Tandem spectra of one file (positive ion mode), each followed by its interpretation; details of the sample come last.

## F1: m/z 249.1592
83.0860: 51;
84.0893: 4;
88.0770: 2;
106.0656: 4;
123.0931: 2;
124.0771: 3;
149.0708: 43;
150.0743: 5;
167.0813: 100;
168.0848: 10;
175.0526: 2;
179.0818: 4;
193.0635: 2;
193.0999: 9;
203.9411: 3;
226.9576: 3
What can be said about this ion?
C14H21N2O2+; most likely C14H20N2O2 as [M+H]+. No structure assigned. Likely class: Benzene and substituted derivatives. Estimated probability 0.92. Retention 2.1 min.

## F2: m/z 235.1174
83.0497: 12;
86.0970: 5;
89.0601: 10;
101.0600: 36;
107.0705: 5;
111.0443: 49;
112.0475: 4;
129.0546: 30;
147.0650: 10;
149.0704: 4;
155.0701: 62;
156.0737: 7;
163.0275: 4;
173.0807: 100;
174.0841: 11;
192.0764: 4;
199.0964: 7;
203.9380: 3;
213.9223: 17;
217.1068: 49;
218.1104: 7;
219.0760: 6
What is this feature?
C10H19O6+; most likely C10H18O6 as [M+H]+. No structure assigned. Estimated probability 1.00. Retention 1.9 min.
Candidates for C10H18O6 [M+H]+, with the chance of each: 6-[2-(2-hydroxyethoxy)ethoxy]-6-oxohexanoic acid, O=C(O)CCCCC(=O)OCCOCCO (0.10); bis(2-hydroxyethyl) hexanedioate, O=C(CCCCC(=O)OCCO)OCCO (0.06); other (0.84)

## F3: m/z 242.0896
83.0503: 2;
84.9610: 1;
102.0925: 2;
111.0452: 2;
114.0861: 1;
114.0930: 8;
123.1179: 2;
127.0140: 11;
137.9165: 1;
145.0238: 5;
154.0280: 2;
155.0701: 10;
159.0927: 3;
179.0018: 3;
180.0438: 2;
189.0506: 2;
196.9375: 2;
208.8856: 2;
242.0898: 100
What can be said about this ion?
Composition C11H13N3NaO2+; not identified further. This ion alone may not settle the call. Estimated probability 0.97. Retention 1.9 min.

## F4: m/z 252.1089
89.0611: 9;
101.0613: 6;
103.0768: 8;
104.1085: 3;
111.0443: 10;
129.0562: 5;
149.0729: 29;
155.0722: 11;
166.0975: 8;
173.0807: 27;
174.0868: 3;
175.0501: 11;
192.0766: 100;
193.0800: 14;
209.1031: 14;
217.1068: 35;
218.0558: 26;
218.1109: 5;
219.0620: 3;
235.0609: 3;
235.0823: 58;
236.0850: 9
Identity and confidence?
C10H14N5O3+; most likely C10H13N5O3 as [M+H]+. No structure assigned. Estimated probability 0.97. Retention 2.0 min.

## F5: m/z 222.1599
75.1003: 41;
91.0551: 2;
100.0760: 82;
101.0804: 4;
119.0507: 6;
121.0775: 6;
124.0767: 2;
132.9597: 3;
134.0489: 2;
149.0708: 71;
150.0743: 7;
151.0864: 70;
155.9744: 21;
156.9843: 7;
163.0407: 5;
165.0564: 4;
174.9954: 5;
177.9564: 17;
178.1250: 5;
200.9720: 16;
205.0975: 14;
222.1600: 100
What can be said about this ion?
C12H20N3O+; most likely C12H19N3O as [M+H]+. No structure assigned. Likely class: Benzene and substituted derivatives. Estimated probability 0.98. Retention 1.9 min.
Candidates for C12H19N3O [M+H]+, with the chance of each: 3-(3-amino-4-methylphenyl)-1,1-diethylurea, CCN(CC)C(=O)Nc1ccc(C)c(N)c1 (0.12); 3-(3-amino-2-methylphenyl)-1,1-diethylurea, CCN(CC)C(=O)Nc1cccc(N)c1C (0.11); 3-(5-amino-2-methylphenyl)-1,1-diethylurea, CCN(CC)C(=O)Nc1cc(N)ccc1C (0.08); other (0.69)

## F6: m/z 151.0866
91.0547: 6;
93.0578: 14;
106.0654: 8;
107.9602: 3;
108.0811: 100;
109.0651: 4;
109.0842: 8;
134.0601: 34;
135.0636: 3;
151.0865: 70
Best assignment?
Composition C8H11N2O+; not identified further. Likely class: Benzene and substituted derivatives. Estimated probability 1.00. Retention 1.8 min.

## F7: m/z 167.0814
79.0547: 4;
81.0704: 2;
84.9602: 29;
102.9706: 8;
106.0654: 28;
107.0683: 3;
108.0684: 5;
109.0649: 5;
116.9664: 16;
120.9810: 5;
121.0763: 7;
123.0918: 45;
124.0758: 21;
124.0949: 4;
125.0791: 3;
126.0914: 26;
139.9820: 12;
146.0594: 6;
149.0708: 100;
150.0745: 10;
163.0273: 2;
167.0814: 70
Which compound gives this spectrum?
C8H11N2O2+; most likely C8H10N2O2 as [M+H]+. No structure assigned. Estimated probability 0.96. Retention 2.0 min.

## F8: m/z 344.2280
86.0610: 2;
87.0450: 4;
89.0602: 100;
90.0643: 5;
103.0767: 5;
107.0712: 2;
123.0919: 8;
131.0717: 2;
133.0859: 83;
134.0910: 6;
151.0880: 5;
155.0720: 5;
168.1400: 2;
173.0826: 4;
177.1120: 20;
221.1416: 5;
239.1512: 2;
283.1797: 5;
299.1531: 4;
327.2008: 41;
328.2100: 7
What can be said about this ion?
[M+NH4]+ of C14H30O8: heptaethylene glycol, OCCOCCOCCOCCOCCOCCOCCO. Likely class: Organooxygen compounds. Estimated probability 0.95. Retention 1.9 min.
Candidates for C14H30O8 [M+NH4]+, with the chance of each: heptaethylene glycol, OCCOCCOCCOCCOCCOCCOCCO (0.95); other (0.05)

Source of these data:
Sample origin: Homo sapiens
Acquired on: Q Exactive
Preparation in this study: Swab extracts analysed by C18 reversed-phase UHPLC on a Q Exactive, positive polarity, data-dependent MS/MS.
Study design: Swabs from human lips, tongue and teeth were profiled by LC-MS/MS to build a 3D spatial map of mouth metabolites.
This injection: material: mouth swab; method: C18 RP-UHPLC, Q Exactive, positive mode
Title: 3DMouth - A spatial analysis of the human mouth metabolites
Tags: Human, Swab, Mouth, Teeth
MassIVE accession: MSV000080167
